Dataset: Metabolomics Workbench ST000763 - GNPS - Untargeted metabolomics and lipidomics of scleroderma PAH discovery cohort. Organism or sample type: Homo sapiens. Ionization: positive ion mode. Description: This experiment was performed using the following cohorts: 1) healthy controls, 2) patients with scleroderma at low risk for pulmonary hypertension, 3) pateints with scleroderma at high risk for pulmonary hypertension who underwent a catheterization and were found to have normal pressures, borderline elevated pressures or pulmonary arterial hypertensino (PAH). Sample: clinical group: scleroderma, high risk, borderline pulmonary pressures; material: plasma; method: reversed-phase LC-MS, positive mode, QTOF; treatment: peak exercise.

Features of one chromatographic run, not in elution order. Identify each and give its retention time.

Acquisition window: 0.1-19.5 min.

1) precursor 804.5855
strong (>30%): 804.586 [C47H83NO7P+ precursor]
medium (5-30%): 385.272 420.322 [C22H47NO4P+] 663.565
weak (<5%): 184.073 [C5H15NO4P+] 322.346 335.330 [C23H43O+] 413.266 414.271 508.279 [C27H43NO6P+] 642.619 [C43H80NO2+] 786.583
ID: Ion formula C47H83NO7P+; adduct and structure open. Likely class: Glycerophospholipids. Estimated probability 0.95. RT 7.66 min.

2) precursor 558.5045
strong (>30%): 285.243 [C17H33O3+] 313.274 [C19H37O3+] 523.469 [C33H63O4+ (H2O + NH3 lost)]
medium (5-30%): 541.483 [C33H65O5+ (NH3 lost)]
weak (<5%): 299.258 541.399
ID: Level 3: DG 14:0_16:0 | C33H64O5 | [M+NH4]+. The spectrum gives chain length, not branching or attachment site. RT 7.31 min.

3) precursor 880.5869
strong (>30%): 603.533 [C39H71O4+]
medium (5-30%): 807.570 863.559 [C45H84O13P+ (NH3 lost)] 880.578
ID: Likely formula C45H83O13P ([M+NH4]+, ion C45H87NO13P+). Likely class: Glycerophospholipids. Estimated probability 1.00. RT 6.03 min.

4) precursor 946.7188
strong (>30%): 604.600 [C40H78NO2+] 928.703 [C52H98NO12+ (H2O lost)] 946.712 [C52H100NO13+ precursor]
medium (5-30%): 264.270 [C18H34N+] 586.585 622.618 886.621
weak (<5%): 236.242 282.276 588.621 622.593 766.632 766.661 [C46H88NO7+] 813.679 886.652 928.746
ID: Likely formula C52H99NO13 ([M+H]+, ion C52H100NO13+). Estimated probability 0.99. RT 7.63 min.

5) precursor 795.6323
strong (>30%): 795.631 [C44H89N2NaO6P+ precursor]
medium (5-30%): 612.567 736.559 [C41H80NNaO6P+ (C3H9N lost)]
weak (<5%): 793.092
ID: Likely formula C44H89N2O6P ([M+Na]+, ion C44H89N2NaO6P+). Likely class: Sphingolipids. Estimated probability 0.97. RT 7.41 min.

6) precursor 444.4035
strong (>30%): 185.116 [C10H17O3+] 427.376 [C26H51O4+ (NH3 lost)]
medium (5-30%): 139.111 [C9H15O+] 203.126 [C10H19O4+] 297.241 315.251 [C18H35O4+] 444.404 [C26H54NO4+ precursor]
weak (<5%): 71.087 121.101 [C9H13+] 149.100
ID: Ion formula C26H54NO4+; adduct and structure open. Estimated probability 1.00. RT 5.44 min.

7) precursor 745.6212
strong (>30%): 604.599 [C40H78NO2+] 745.620 [C42H86N2O6P+ precursor]
medium (5-30%): 586.589 [C40H76NO+] 727.604
weak (<5%): 392.386 684.569 [C40H79NO5P+ (C2H7NO lost)]
ID: Likely formula C42H85N2O6P ([M+H]+, ion C42H86N2O6P+). Likely class: Organic phosphoric acids and derivatives. Estimated probability 0.99. RT 7.74 min.

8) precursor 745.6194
strong (>30%): 184.073 [C5H15NO4P+] 745.614 [C42H86N2O6P+ precursor]
medium (5-30%): 604.535
weak (<5%): 603.533 727.608
ID: Level 3: SM 37:1;O2 | C42H85N2O6P | [M+H]+. RT 6.81 min.

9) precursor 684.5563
strong (>30%): 667.528 [C43H71O5+ (NH3 lost)] 684.555 [C43H74NO5+ precursor]
medium (5-30%): 361.270 363.287 [C23H39O3+] 387.281 643.296 649.523 [C43H69O4+ (H2O + NH3 lost)] 667.569
weak (<5%): 119.083 159.116 177.161 185.126 187.148 [C14H19+] 201.157 203.174 215.184 269.228 [C20H29+] 287.233 295.237 311.233 311.247 315.272 335.268 337.273 [C21H37O3+] 359.254 365.296 389.295 389.314
ID: diacylglycerol; DG 20:3_20:4; C43H70O5; [M+NH4]+. Chain lengths come from the fragments; sn-positions and double-bond positions are open. RT 7.32 min.

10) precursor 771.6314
strong (>30%): 630.618 [C42H80NO2+] 771.632 [C44H88N2O6P+ precursor]
medium (5-30%): 612.603
weak (<5%): 184.072 264.270 [C18H34N+] 630.552 710.572 728.529 753.609 753.625 [C44H86N2O5P+ (H2O lost)]
ID: Likely formula C44H87N2O6P ([M+H]+, ion C44H88N2O6P+). Estimated probability 0.99. RT 7.75 min.

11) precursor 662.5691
strong (>30%): 339.287 [C21H39O3+] 627.536 [C41H71O4+ (H2O + NH3 lost)] 645.540 [C41H73O5+ (NH3 lost)] 662.571 [C41H76NO5+ precursor]
medium (5-30%): 297.259 [C22H33+] 313.272 [C19H37O3+] 337.277 [C24H35N+•] 363.289 [C23H39O3+] 389.308 [C25H41O3+] 553.497 [C38H65O2+] 644.614
weak (<5%): 109.103 119.080 135.121 163.161 217.194 264.266 271.239 289.248 289.260 315.263 361.266 365.323 367.330 614.589 644.586
ID: Level 3: DG 38:4 | C41H72O5 | [M+NH4]+. Sum composition; the individual chains are not resolved. RT 7.88 min.

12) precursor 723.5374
strong (>30%): 664.465 [C36H68NNaO6P+ (C3H9N lost)] 723.537 [C39H77N2NaO6P+ precursor]
medium (5-30%): 540.473
weak (<5%): 146.981 500.480 721.229
ID: Likely formula C39H77N2O6P ([M+Na]+, ion C39H77N2NaO6P+). Estimated probability 0.97. RT 5.20 min.

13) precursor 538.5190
strong (>30%): 264.268 [C18H34N+] 520.506 [C34H66NO2+ (H2O lost)]
medium (5-30%): 236.236 [C16H30N+] 282.280 [C18H36NO+] 502.495 [C34H64NO+ (2 H2O lost)] 538.520 [C34H68NO3+ precursor]
weak (<5%): 252.268 [C17H34N+] 283.048
ID: Lipid: Cer 18:1;O2/16:0 (C34H67NO3, [M+H]+). Double-bond positions are not determined. RT 6.84 min.

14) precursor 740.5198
strong (>30%): 599.499 [C39H67O4+] 740.518 [C41H75NO8P+ precursor]
medium (5-30%): 313.273 [C19H37O3+]
weak (<5%): 330.278
ID: Lipid: PE 36:4 (C41H74NO8P, [M+H]+). RT 6.29 min.

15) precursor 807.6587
strong (>30%): 184.072 [C5H15NO4P+] 185.075
medium (5-30%): 125.000 [C2H6O4P+] 804.992
weak (<5%): 86.098 184.961 496.338 497.342 551.327
ID: [M+NH4]+ of PC 36:0, C44H88NO8P. Estimated probability 0.91. RT 6.04 min.

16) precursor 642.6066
strong (>30%): 607.563 [C39H75O4+ (H2O + NH3 lost)] 642.604 [C39H80NO5+ precursor]
medium (5-30%): 341.305 [C21H41O3+]
weak (<5%): 313.272 369.336 625.574
ID: Best ion formula, uncertain: C39H80NO5+. RT 8.81 min.

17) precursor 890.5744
strong (>30%): 613.515 890.577 [C46H85NO13P+ precursor]
medium (5-30%): 832.571 873.543 [C46H82O13P+ (NH3 lost)]
weak (<5%): 327.287 [C20H39O3+]
ID: Ion formula C46H85NO13P+; adduct and structure open. Estimated probability 0.98. RT 5.69 min.

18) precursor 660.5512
strong (>30%): 625.517 [C41H69O4+ (H2O + NH3 lost)] 643.527 [C41H71O5+ (NH3 lost)] 660.553 [C41H74NO5+ precursor]
medium (5-30%): 337.274 [C21H37O3+] 339.288 [C21H39O3+] 361.276 [C26H35N+•] 363.287 [C23H39O3+]
weak (<5%): 271.240 [C20H31+] 287.235 [C20H31O+] 289.258 335.257 365.309 389.309 569.489 595.367 642.539
ID: Level 3: DG 38:5 | C41H70O5 | [M+NH4]+. RT 7.49 min.

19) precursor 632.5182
strong (>30%): 337.274 [C21H37O3+] 597.486 [C39H65O4+ (H2O + NH3 lost)] 615.497 [C39H67O5+ (NH3 lost)] 632.525 [C39H70NO5+ precursor]
medium (5-30%): 243.210 [C18H27+] 261.223 [C18H29O+] 335.258 [C21H35O3+] 339.289 [C21H39O3+]
weak (<5%): 121.100 133.103 147.116 159.120 161.131 163.146 175.145 241.191 245.225 259.204 [C18H27O+] 263.234 311.257 [C19H35O3+] 333.238 523.461
ID: Likely formula C39H66O5 ([M+NH4]+, ion C39H70NO5+). Likely class: Glycerolipids. Estimated probability 0.99. RT 6.97 min.
